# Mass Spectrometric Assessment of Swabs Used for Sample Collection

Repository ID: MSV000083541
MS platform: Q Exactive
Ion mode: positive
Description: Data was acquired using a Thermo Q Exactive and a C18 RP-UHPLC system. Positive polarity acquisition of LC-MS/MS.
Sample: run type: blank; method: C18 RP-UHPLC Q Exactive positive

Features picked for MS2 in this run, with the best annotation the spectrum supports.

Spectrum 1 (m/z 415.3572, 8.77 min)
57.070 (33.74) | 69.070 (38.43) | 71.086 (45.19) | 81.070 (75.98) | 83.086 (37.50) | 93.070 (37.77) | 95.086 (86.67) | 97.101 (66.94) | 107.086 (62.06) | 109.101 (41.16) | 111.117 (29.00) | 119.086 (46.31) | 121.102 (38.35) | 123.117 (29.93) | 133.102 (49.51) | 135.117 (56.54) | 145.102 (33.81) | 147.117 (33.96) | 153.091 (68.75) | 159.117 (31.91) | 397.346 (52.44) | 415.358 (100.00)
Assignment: C28H47O2+; most likely C28H46O2 as [M+H]+. No structure assigned. Confidence 0.75.
Fragment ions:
  415.358: C28H47O2+ (precursor)
  397.346: C28H45O+ (loss of H2O)
  159.117: C12H15+
  153.091: C9H13O2+
  147.117: C11H15+
  145.102: C11H13+
  135.117: C10H15+
  123.117: C9H15+
  119.086: C9H11+
  111.117: C8H15+
  109.101: C8H13+
  107.086: C8H11+
  97.101: C7H13+
  95.086: C7H11+
  93.070: C7H9+
  83.086: C6H11+
  81.070: C6H9+
  71.086: C5H11+
  69.070: C5H9+
  57.070: C4H9+

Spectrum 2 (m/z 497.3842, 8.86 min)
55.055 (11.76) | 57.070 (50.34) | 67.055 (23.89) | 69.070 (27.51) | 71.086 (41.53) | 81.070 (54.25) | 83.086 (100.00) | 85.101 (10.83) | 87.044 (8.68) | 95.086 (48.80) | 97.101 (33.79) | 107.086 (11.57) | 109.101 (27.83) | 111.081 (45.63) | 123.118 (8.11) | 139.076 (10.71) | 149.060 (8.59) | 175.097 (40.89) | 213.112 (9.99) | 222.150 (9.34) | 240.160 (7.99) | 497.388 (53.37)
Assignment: Not annotated.

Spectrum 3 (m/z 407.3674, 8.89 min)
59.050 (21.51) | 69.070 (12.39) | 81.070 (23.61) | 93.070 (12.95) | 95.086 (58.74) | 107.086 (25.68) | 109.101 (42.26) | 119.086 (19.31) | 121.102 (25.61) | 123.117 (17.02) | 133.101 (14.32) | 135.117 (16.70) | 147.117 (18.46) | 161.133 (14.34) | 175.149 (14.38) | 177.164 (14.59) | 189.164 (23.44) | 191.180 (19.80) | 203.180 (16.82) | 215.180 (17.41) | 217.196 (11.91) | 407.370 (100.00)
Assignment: Ion formula C30H47+; adduct and structure open. Confidence 0.97.
Fragment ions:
  407.370: C30H47+ (precursor)
  217.196: C16H25+ (loss of C14H22)
  215.180: C16H23+ (loss of C14H24)
  203.180: C15H23+
  191.180: C14H23+
  189.164: C14H21+
  177.164: C13H21+
  175.149: C13H19+
  161.133: C12H17+
  147.117: C11H15+
  135.117: C10H15+
  123.117: C9H15+
  119.086: C9H11+
  109.101: C8H13+
  107.086: C8H11+
  95.086: C7H11+
  93.070: C7H9+
  81.070: C6H9+
  69.070: C5H9+

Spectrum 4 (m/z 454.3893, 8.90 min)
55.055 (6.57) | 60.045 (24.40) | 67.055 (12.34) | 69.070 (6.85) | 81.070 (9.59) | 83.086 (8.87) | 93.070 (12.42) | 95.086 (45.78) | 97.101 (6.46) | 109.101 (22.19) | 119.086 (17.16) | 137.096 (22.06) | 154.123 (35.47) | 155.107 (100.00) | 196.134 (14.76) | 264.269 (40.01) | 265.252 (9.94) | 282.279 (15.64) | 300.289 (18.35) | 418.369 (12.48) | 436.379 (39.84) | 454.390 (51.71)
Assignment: Tentative composition C27H52NO4+. Confidence 0.81.
Fragment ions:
  454.390: C27H52NO4+ (precursor)
  436.379: C27H50NO3+ (loss of H2O)
  418.369: C27H48NO2+ (loss of 2 H2O)
  300.289: C18H38NO2+ (loss of C9H14O2)
  282.279: C18H36NO+ (loss of C9H16O3)
  264.269: C18H34N+ (loss of C9H18O4)
  196.134: C11H18NO2+
  155.107: C9H15O2+
  154.123: C9H16NO+
  137.096: C9H13O+
  119.086: C9H11+
  109.101: C8H13+
  97.101: C7H13+
  95.086: C7H11+
  93.070: C7H9+
  83.086: C6H11+
  81.070: C6H9+
  69.070: C5H9+
  67.055: C5H7+
  60.045: C2H6NO+
  55.055: C4H7+

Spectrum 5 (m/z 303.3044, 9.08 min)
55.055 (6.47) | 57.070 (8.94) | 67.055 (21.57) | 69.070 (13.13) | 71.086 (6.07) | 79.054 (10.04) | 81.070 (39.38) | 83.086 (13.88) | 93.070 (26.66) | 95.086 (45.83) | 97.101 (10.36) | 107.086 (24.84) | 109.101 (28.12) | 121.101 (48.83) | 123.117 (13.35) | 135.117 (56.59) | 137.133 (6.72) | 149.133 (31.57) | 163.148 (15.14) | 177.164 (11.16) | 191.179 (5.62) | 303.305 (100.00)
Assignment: Ion formula C22H39+; adduct and structure open. May be an in-source fragment. Confidence 0.98.
Fragment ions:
  303.305: C22H39+ (precursor)
  191.179: C14H23+ (loss of C8H16)
  177.164: C13H21+ (loss of C9H18)
  163.148: C12H19+ (loss of C10H20)
  149.133: C11H17+ (loss of C11H22)
  137.133: C10H17+ (loss of C12H22)
  135.117: C10H15+ (loss of C12H24)
  123.117: C9H15+ (loss of C13H24)
  109.101: C8H13+ (loss of C14H26)
  107.086: C8H11+ (loss of C14H28)
  97.101: C7H13+
  95.086: C7H11+
  93.070: C7H9+
  83.086: C6H11+
  81.070: C6H9+
  79.054: C6H7+
  71.086: C5H11+
  69.070: C5H9+
  67.055: C5H7+
  57.070: C4H9+
  55.055: C4H7+

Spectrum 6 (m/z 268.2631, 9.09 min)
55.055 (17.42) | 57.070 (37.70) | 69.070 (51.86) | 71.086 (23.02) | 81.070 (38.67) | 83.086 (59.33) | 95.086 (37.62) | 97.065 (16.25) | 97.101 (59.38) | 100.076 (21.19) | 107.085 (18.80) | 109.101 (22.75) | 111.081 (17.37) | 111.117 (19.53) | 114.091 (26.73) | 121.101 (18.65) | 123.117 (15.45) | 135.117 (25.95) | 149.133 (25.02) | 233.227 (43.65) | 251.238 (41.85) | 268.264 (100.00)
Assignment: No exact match. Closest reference: FA 18:1 amide ([M+H]+ 282.2791), shifted by -14.0157 (-CH2). Formula C17H33NO, [M+H]+. Likely change: one CH2 fewer (demethylated form or lower homolog).
Fragment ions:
  268.264: C17H34NO+ (precursor)
  251.238: C17H31O+ (loss of NH3)
  233.227: C17H29+ (loss of H2O + NH3)
  135.117: C10H15+ (loss of C7H19NO)
  123.117: C9H15+ (loss of C8H19NO)
  114.091: C6H12NO+ (loss of C11H22)
  111.117: C8H15+ (loss of C9H19NO)
  111.081: C7H11O+ (loss of C10H23N)
  109.101: C8H13+ (loss of C9H21NO)
  107.085: C8H11+ (loss of C9H23NO)
  100.076: C5H10NO+ (loss of C12H24)
  97.101: C7H13+ (loss of C10H21NO)
  97.065: C6H9O+ (loss of C11H25N)
  95.086: C7H11+ (loss of C10H23NO)
  83.086: C6H11+ (loss of C11H23NO)
  81.070: C6H9+ (loss of C11H25NO)
  71.086: C5H11+ (loss of C12H23NO)
  69.070: C5H9+ (loss of C12H25NO)
  57.070: C4H9+
  55.055: C4H7+

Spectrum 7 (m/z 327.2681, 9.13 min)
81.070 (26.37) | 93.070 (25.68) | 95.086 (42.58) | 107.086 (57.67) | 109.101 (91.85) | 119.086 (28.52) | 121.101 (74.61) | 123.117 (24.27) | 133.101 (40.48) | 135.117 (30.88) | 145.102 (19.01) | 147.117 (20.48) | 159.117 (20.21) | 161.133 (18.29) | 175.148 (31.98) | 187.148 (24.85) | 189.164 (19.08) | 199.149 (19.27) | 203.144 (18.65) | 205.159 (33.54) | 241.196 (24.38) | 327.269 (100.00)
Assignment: Ion formula C23H35O+; adduct and structure open. Confidence 0.99.
Fragment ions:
  327.269: C23H35O+ (precursor)
  241.196: C18H25+ (loss of C5H10O)
  205.159: C14H21O+ (loss of C9H14)
  203.144: C14H19O+ (loss of C9H16)
  199.149: C15H19+ (loss of C8H16O)
  189.164: C14H21+ (loss of C9H14O)
  187.148: C14H19+ (loss of C9H16O)
  175.148: C13H19+ (loss of C10H16O)
  161.133: C12H17+ (loss of C11H18O)
  159.117: C12H15+ (loss of C11H20O)
  147.117: C11H15+ (loss of C12H20O)
  145.102: C11H13+ (loss of C12H22O)
  135.117: C10H15+ (loss of C13H20O)
  123.117: C9H15+
  119.086: C9H11+
  109.101: C8H13+
  107.086: C8H11+
  95.086: C7H11+
  93.070: C7H9+
  81.070: C6H9+

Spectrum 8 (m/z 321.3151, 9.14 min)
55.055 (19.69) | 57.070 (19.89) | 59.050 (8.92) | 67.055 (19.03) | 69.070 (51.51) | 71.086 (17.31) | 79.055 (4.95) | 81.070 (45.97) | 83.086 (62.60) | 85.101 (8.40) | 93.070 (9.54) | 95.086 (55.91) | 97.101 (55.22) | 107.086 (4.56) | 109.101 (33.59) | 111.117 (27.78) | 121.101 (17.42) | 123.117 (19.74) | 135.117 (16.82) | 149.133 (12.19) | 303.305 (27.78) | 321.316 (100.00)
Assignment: Ion formula C22H41O+; adduct and structure open. Confidence 1.00.
Fragment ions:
  321.316: C22H41O+ (precursor)
  303.305: C22H39+ (loss of H2O)
  149.133: C11H17+ (loss of C11H24O)
  135.117: C10H15+ (loss of C12H26O)
  123.117: C9H15+ (loss of C13H26O)
  111.117: C8H15+
  109.101: C8H13+
  107.086: C8H11+
  97.101: C7H13+
  95.086: C7H11+
  93.070: C7H9+
  85.101: C6H13+
  83.086: C6H11+
  81.070: C6H9+
  79.055: C6H7+
  71.086: C5H11+
  69.070: C5H9+
  67.055: C5H7+
  59.050: C3H7O+
  57.070: C4H9+
  55.055: C4H7+

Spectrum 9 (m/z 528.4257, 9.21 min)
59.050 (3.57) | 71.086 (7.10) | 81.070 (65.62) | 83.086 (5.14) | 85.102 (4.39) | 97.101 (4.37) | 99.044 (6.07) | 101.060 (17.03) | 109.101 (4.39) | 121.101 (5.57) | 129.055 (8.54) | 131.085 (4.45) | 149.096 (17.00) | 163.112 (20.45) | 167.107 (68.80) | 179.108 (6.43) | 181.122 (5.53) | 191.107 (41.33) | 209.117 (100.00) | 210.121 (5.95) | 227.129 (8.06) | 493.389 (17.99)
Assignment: C30H58NO6+; most likely C30H54O6 as [M+NH4]+. No structure assigned. Confidence 0.94.
Fragment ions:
  493.389: C30H53O5+ (loss of H2O + NH3)
  227.129: C12H19O4+
  209.117: C12H17O3+
  191.107: C12H15O2+
  181.122: C11H17O2+
  179.108: C11H15O2+
  167.107: C10H15O2+
  163.112: C11H15O+
  149.096: C10H13O+
  131.085: C10H11+
  129.055: C6H9O3+
  109.101: C8H13+
  101.060: C5H9O2+
  99.044: C5H7O2+
  97.101: C7H13+
  85.102: C6H13+
  83.086: C6H11+
  81.070: C6H9+
  71.086: C5H11+

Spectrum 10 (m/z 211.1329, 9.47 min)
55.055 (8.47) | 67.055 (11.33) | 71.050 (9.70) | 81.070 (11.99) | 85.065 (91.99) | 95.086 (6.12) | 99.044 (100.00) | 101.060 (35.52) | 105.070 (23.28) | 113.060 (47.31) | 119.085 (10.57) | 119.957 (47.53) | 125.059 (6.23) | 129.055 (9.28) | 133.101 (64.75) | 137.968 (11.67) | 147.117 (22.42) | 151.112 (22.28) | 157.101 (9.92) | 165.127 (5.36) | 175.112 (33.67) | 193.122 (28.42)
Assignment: Ion formula C12H19O3+; adduct and structure open. Confidence 1.00.
Fragment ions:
  193.122: C12H17O2+ (loss of H2O)
  175.112: C12H15O+ (loss of 2 H2O)
  165.127: C11H17O+ (loss of CH2O2)
  157.101: C12H13+ (loss of 3 H2O)
  151.112: C10H15O+ (loss of C2H4O2)
  147.117: C11H15+ (loss of CH2O2 + H2O)
  129.055: C6H9O3+ (loss of C6H10)
  125.059: C7H9O2+ (loss of C5H10O)
  119.085: C9H11+ (loss of C3H8O3)
  113.060: C6H9O2+ (loss of C6H10O)
  105.070: C8H9+ (loss of C4H10O3)
  101.060: C5H9O2+ (loss of C7H10O)
  99.044: C5H7O2+ (loss of C7H12O)
  95.086: C7H11+ (loss of C5H8O3)
  85.065: C5H9O+ (loss of C7H10O2)
  81.070: C6H9+ (loss of C6H10O3)
  71.050: C4H7O+ (loss of C8H12O2)
  67.055: C5H7+ (loss of C7H12O3)
  55.055: C4H7+ (loss of C8H12O3)
